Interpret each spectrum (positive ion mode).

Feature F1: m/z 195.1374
109.1013|100 C8H13+ loss of C4H6O2 / 113.9637|68 / 131.9742|44 / 81.0700|39 C6H9+ loss of C6H10O2 / 67.0546|38 C5H7+ loss of C7H12O2 / 138.0661|31 / 93.0699|30 C7H9+ loss of C5H10O2 / 135.0441|29 / 137.0959|26 C9H13O+ loss of C3H6O / 95.0857|26 C7H11+ loss of C5H8O2 / 89.0599|25 / 107.0857|22 C8H11+ loss of C4H8O2 / 155.1070|21 C9H15O2+ loss of C3H4 / 135.1167|21 C10H15+ loss of C2H4O2 / 121.1012|18 / 177.1638|15 / 79.0545|14 C6H7+ loss of C6H12O2 / 69.0703|13 C5H9+ loss of C7H10O2 / 195.1383|13 C12H19O2+ precursor / 177.1280|12 C12H17O+ loss of H2O / 95.0490|12 C6H7O+ loss of C6H12O / 58.0656|12
Annotation: Ion formula C12H19O2+; adduct and structure open. (p = 1.00). RT = 4.0 min

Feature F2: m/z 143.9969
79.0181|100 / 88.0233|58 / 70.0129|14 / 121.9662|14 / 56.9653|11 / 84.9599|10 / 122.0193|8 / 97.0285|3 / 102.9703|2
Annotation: No annotation. RT = 4.1 min

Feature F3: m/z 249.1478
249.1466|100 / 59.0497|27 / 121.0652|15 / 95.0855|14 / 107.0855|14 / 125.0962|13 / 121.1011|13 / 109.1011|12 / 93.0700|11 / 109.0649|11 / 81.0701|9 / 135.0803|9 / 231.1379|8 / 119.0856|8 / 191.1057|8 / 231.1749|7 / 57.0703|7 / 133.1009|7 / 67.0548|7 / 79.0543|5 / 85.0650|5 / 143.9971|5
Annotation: Unknown. RT = 4.2 min

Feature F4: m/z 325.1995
289.1798|100 C18H25O3+ loss of 2 H2O / 325.2005|86 C18H29O5+ precursor / 123.0807|78 / 95.0855|73 C7H11+ / 307.1890|70 C18H27O4+ loss of H2O / 81.0701|66 C6H9+ / 93.0698|63 C7H9+ / 109.0649|61 C7H9O+ / 99.0439|58 C5H7O2+ / 109.1014|57 C8H13+ / 107.0855|54 C8H11+ / 154.1225|50 / 137.0965|49 C9H13O+ loss of C9H16O4 / 125.0963|48 / 149.0961|47 C10H13O+ loss of C8H16O4 / 163.1117|46 C11H15O+ loss of C7H14O4 / 133.1013|45 / 153.0911|44 C9H13O2+ loss of C9H16O3 / 97.0649|42 C6H9O+ / 95.0492|42 C6H7O+ / 71.0859|41 C5H11+ / 119.0855|40 C9H11+
Annotation: Ion formula C18H29O5+; adduct and structure open. (p = 1.00). RT = 4.0 min

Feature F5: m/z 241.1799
125.0962|100 / 107.0857|61 C8H11+ loss of C6H14O3 / 71.0859|54 C5H11+ loss of C9H14O3 / 99.0805|45 C6H11O+ loss of C8H14O2 / 143.1067|18 / 121.1014|12 / 83.0493|12 C5H7O+ loss of C9H18O2 / 81.0702|11 C6H9+ loss of C8H16O3 / 223.1689|11 C14H23O2+ loss of H2O / 95.0857|10 C7H11+ loss of C7H14O3 / 99.0443|9 / 109.1014|9 C8H13+ loss of C6H12O3 / 93.0702|8 C7H9+ loss of C7H16O3 / 69.0703|8 C5H9+ loss of C9H16O3 / 79.0545|8 C6H7+ loss of C8H18O3 / 83.0856|7 C6H11+ loss of C8H14O3 / 57.0704|7 / 55.0548|7 C4H7+ loss of C10H18O3 / 67.0545|6 C5H7+ loss of C9H18O3 / 223.1335|6 / 123.0805|5 / 97.1012|5 C7H13+ loss of C7H12O3
Annotation: Level 3: related to FA 18:3;O, with -C4H6 (-54.0470 Da). Ion C14H25O3+, neutral C14H24O3. Treat the relationship as a lead only. RT = 4.2 min

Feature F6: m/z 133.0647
133.0649|100 C9H9O+ precursor / 105.0700|55 C8H9+ loss of CO / 89.0021|20 / 98.0073|18 / 88.0229|10 / 105.0337|10 C7H5O+ loss of C2H4 / 91.0545|9 C7H7+ loss of C2H2O / 98.0182|8 / 77.0130|8 / 56.9653|6 / 117.9596|6 / 90.0196|6 / 86.0966|5 / 122.0195|5 / 89.0130|4 / 60.0449|4 / 86.0182|2 / 106.0735|2 / 99.0248|2 / 115.0544|2 / 99.0033|2 / 79.0544|2
Annotation: Ion formula C9H9O+; adduct and structure open. (p = 0.99). RT = 4.1 min

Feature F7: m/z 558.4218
59.0497|100 C3H7O+ / 117.0911|45 C6H13O2+ / 175.1331|17 C9H19O3+ / 57.0340|7 C3H5O+ / 233.1746|6 C12H25O4+ / 115.0755|4 C6H11O2+ / 447.3476|3 / 125.0961|3 / 99.0802|3 / 143.1064|2 / 101.0963|2
Annotation: [M+NH4]+ of C27H56O10: PPG (9), CC(O)COC(C)COC(C)COC(C)COC(C)COC(C)COC(C)COC(C)COC(C)CO. Likely class: Organooxygen compounds. (p = 0.90). RT = 4.1 min.
Structure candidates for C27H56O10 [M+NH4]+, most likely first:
- PPG (9), CC(O)COC(C)COC(C)COC(C)COC(C)COC(C)COC(C)COC(C)COC(C)CO (0.90)
- something else (0.10)

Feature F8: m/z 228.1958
95.0855|100 C7H11+ loss of C6H15NO2 / 109.1012|82 C8H13+ loss of C5H13NO2 / 175.1482|63 C13H19+ loss of 2 H2O + NH3 / 83.0857|61 C6H11+ loss of C7H15NO2 / 193.1222|54 / 211.1328|50 / 81.0701|48 C6H9+ loss of C7H17NO2 / 67.0546|36 C5H7+ loss of C8H19NO2 / 97.1012|33 C7H13+ loss of C6H13NO2 / 81.0336|33 C5H5O+ loss of C8H21NO / 133.1012|30 / 119.0857|25 C9H11+ loss of C4H15NO2 / 69.0702|25 C5H9+ loss of C8H17NO2 / 147.1169|24 C11H15+ loss of C2H11NO2 / 212.0651|23 / 55.0548|22 C4H7+ loss of C9H19NO2 / 193.1585|22 C13H21O+ loss of H2O + NH3 / 93.0698|19 C7H9+ loss of C6H17NO2 / 111.0805|19 C7H11O+ loss of C6H15NO / 107.0854|17 C8H11+ loss of C5H15NO2 / 99.0440|16 C5H7O2+ loss of C8H19N / 95.0491|16 C6H7O+ loss of C7H19NO
Annotation: Ion formula C13H26NO2+; adduct and structure open. Likely class: Fatty Acyls. (p = 1.00). RT = 4.1 min

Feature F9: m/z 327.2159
99.0442|100 C5H7O2+ / 291.1952|93 C18H27O3+ loss of 2 H2O / 107.0856|69 C8H11+ / 81.0701|59 C6H9+ / 95.0856|52 C7H11+ / 93.0699|51 C7H9+ / 121.1011|42 / 109.1012|40 C8H13+ / 125.0963|36 / 123.0806|36 / 83.0858|34 C6H11+ / 273.1853|34 C18H25O2+ loss of 3 H2O / 119.0859|33 C9H11+ / 99.0805|33 C6H11O+ / 133.1012|32 / 167.1068|31 C10H15O2+ loss of C8H16O3 / 149.0961|31 C10H13O+ loss of C8H18O4 / 137.0965|30 C9H13O+ loss of C9H18O4 / 163.1117|29 C11H15O+ loss of C7H16O4 / 71.0494|29 C4H7O+ / 97.1012|29 C7H13+ / 111.0805|28 C7H11O+
Annotation: Likely formula C18H30O5 ([M+H]+, ion C18H31O5+). (p = 0.82). RT = 4.2 min

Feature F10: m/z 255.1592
195.1381|100 C12H19O2+ loss of C2H4O2 / 109.1013|18 C8H13+ loss of C6H10O4 / 139.0754|12 C8H11O2+ loss of C6H12O2 / 149.1327|12 C11H17+ loss of C3H6O4 / 151.1482|11 C11H19+ loss of C3H4O4 / 57.0704|10 C4H9+ loss of C10H14O4 / 255.1577|10 C14H23O4+ precursor / 95.0856|8 C7H11+ loss of C7H12O4 / 167.1432|8 C11H19O+ loss of C3H4O3 / 137.0961|7 C9H13O+ loss of C5H10O3 / 196.1414|6 / 191.1432|5 C13H19O+ loss of CH2O2 + H2O / 107.0856|5 C8H11+ loss of C6H12O4 / 135.0804|5 C9H11O+ loss of C5H12O3 / 125.0962|5 / 83.0858|5 C6H11+ loss of C8H12O4 / 111.0806|5 C7H11O+ loss of C7H12O3 / 123.1170|4 C9H15+ loss of C5H8O4 / 121.1014|4 / 81.0701|4 C6H9+ loss of C8H14O4 / 135.1169|4 C10H15+ loss of C4H8O4 / 193.1587|4
Annotation: Ion formula C14H23O4+; adduct and structure open. (p = 0.99). RT = 4.2 min

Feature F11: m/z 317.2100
317.2104|100 C20H29O3+ precursor / 271.2056|29 C19H27O+ loss of CH2O2 / 83.0858|14 C6H11+ / 215.1436|12 C15H19O+ loss of C5H10O2 / 253.1954|12 C19H25+ loss of CH2O2 + H2O / 175.0963|12 / 129.0912|12 C7H13O2+ loss of C13H16O / 111.0804|9 C7H11O+ / 123.1169|9 C9H15+ loss of C11H14O3 / 175.1117|8 C12H15O+ loss of C8H14O2 / 125.0963|8 / 149.0963|8 C10H13O+ loss of C10H16O2 / 93.0701|6 C7H9+ / 97.1013|6 C7H13+ / 299.1995|6 C20H27O2+ loss of H2O / 243.2111|5 C18H27+ loss of C2H2O3 / 197.1324|5 C15H17+ loss of C5H12O3 / 163.1119|5 C11H15O+ loss of C9H14O2 / 107.0858|5 C8H11+ / 211.1477|5 C16H19+ loss of C4H10O3 / 81.0701|5 C6H9+ / 95.0853|4 C7H11+
Annotation: Tentative composition C20H29O3+. (p = 0.80). RT = 4.1 min

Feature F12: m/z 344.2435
291.1951|100 C18H27O3+ loss of 2 H2O + NH3 / 167.1069|59 C10H15O2+ loss of C8H19NO3 / 107.0857|54 C8H11+ / 95.0856|49 C7H11+ / 309.2041|48 / 125.0960|40 / 81.0702|38 C6H9+ / 99.0804|37 C6H11O+ / 109.1013|37 C8H13+ / 93.0700|36 C7H9+ / 121.1012|35 / 273.1847|32 C18H25O2+ loss of H9NO3 / 149.0965|27 C10H13O+ loss of C8H21NO4 / 189.1122|26 C9H17O4+ loss of C9H17NO / 71.0860|25 C5H11+ / 139.0758|24 C8H11O2+ / 137.0962|24 C9H13O+ / 147.1169|24 C11H15+ loss of C7H19NO5 / 145.1012|24 C11H13+ loss of C7H21NO5 / 119.0856|24 C9H11+ / 99.0442|22 C5H7O2+ / 97.1012|20 C7H13+
Annotation: Likely formula C18H30O5 ([M+NH4]+, ion C18H34NO5+). (p = 0.96). RT = 4.1 min

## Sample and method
Species: Homo sapiens
Mass spectrometer: Q Exactive
Sample metadata: clinical group: healthy; material: arm skin; method: C18 positive ESI, Q Exactive; extract: ethanol-water (9:1)
Project: Amerindians UrbanizationGradient
Accession: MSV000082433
